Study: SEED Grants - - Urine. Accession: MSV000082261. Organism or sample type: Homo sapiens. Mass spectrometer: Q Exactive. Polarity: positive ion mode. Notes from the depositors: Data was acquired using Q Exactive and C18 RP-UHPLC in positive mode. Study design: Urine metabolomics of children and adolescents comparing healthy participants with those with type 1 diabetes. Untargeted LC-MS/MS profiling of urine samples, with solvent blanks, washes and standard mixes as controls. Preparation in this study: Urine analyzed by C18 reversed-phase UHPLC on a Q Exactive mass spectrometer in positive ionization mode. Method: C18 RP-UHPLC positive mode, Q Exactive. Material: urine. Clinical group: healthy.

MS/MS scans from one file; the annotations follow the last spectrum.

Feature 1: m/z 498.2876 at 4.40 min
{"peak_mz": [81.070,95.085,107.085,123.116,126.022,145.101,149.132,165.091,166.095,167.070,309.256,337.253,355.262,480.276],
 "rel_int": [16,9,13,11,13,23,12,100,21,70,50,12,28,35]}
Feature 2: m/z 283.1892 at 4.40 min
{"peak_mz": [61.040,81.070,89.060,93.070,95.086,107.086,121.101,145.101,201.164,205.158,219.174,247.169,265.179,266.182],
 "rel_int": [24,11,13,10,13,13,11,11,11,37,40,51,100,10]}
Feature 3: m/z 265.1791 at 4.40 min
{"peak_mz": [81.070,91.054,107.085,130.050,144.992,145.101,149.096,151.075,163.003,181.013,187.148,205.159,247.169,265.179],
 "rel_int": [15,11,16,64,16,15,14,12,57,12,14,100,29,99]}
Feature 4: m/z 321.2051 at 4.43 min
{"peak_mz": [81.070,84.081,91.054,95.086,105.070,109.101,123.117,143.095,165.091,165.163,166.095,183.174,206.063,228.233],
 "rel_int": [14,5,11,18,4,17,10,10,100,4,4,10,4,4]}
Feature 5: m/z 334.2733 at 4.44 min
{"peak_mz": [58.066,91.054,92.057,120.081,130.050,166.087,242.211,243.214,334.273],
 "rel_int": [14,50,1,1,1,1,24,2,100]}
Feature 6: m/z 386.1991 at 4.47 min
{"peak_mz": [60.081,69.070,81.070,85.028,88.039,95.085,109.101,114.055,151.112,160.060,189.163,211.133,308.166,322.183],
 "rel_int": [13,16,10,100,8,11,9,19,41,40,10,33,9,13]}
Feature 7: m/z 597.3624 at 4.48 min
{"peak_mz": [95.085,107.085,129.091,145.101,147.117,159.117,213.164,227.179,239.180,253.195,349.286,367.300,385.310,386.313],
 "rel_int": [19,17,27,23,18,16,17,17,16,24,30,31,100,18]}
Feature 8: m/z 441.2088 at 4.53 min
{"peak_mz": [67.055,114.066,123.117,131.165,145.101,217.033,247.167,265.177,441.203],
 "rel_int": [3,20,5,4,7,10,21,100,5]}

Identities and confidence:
1 (498.2876): Ion formula C26H44NO6S+; adduct and structure open. Class: Steroids and steroid derivatives.
Annotated peaks: 81.070 C6H9+; 95.085 C7H11+; 107.085 C8H11+; 123.116 C9H15+; 126.022 C2H8NO3S+; 145.101 C11H13+; 149.132 C11H17+; 165.091 C10H13O2+; 167.070 C9H11O3+; 309.256 C23H33+; 337.253 C24H33O+; 355.262 C24H35O2+; 480.276 C26H42NO5S+ loss of H2O
2 (283.1892): Ion formula C16H27O4+; adduct and structure open.
Annotated peaks: 81.070 C6H9+; 93.070 C7H9+; 95.086 C7H11+; 107.086 C8H11+; 121.101 C9H13+; 145.101 C11H13+; 201.164 C15H21+ loss of CH6O4; 205.158 C14H21O+ loss of C2H6O3; 219.174 C15H23O+ loss of CH2O2 + H2O; 247.169 C16H23O2+ loss of 2 H2O; 265.179 C16H25O3+ loss of H2O
3 (265.1791): Ion formula C16H25O3+; adduct and structure open.
Annotated peaks: 81.070 C6H9+; 91.054 C7H7+; 107.085 C8H11+; 145.101 C11H13+; 149.096 C10H13O+; 151.075 C9H11O2+; 187.148 C14H19+ loss of C2H6O3; 205.159 C14H21O+ loss of C2H4O2; 247.169 C16H23O2+ loss of H2O; 265.179 C16H25O3+ (precursor)
4 (321.2051): Ion C19H29O4+, likely [M+H]+ of C19H28O4; structure open.
Annotated peaks: 81.070 C6H9+; 91.054 C7H7+; 95.086 C7H11+; 109.101 C8H13+; 123.117 C9H15+; 165.091 C10H13O2+; 183.174 C12H23O+
Possible structures for C19H28O4 [M+H]+ (probability): 5'-Carboxy-alpha-chromanol, Cc1c(C)c2c(c(C)c1O)CCC(C)(CCCC(C)C(=O)O)O2: 0.30; Cc1c(C)c2c(c(C)c1O)CCC(C)(CCC(=O)OC(C)C)O2: 0.07; CCCCCCC1(C(=O)O)CCc2c(C)c(O)c(C)c(C)c2O1: 0.04; other: 0.59
5 (334.2733): Ion C21H36NO2+, likely [M]+ of C21H36NO2; structure open.
Annotated peaks: 58.066 C3H8N+; 91.054 C7H7+; 242.211 C14H28NO2+ loss of C7H8; 334.273 C21H36NO2+ (precursor)
Possible structures for C21H36NO2 [M]+ (probability): C[N+](C)(CCCCCCCCCCCC(=O)O)Cc1ccccc1 (in silico): 0.20; other: 0.80
6 (386.1991): Tentative composition C19H32NO5S+.
Annotated peaks: 60.081 C3H10N+; 69.070 C5H9+; 81.070 C6H9+; 85.028 C4H5O2+; 88.039 C3H6NO2+; 95.085 C7H11+; 109.101 C8H13+; 114.055 C5H8NO2+; 151.112 C10H15O+; 160.060 C6H10NO4+; 189.163 C14H21+; 211.133 C12H19O3+; 308.166 C17H26NO2S+ loss of C2H6O3; 322.183 C18H28NO2S+ loss of CH2O2 + H2O
7 (597.3624): Ion formula C32H53O10+; adduct and structure open.
Annotated peaks: 95.085 C7H11+; 107.085 C8H11+; 129.091 C7H13O2+; 145.101 C11H13+; 147.117 C11H15+; 159.117 C12H15+; 213.164 C16H21+; 227.179 C17H23+; 239.180 C18H23+; 253.195 C19H25+; 367.300 C26H39O+; 385.310 C26H41O2+
8 (441.2088): Ion C20H34NaO9+, likely [M+Na]+ of C20H34O9; structure open.
Annotated peaks: 123.117 C9H15+; 145.101 C11H13+; 217.033 C6H10NaO7+; 247.167 C14H24NaO2+; 265.177 C14H26NaO3+
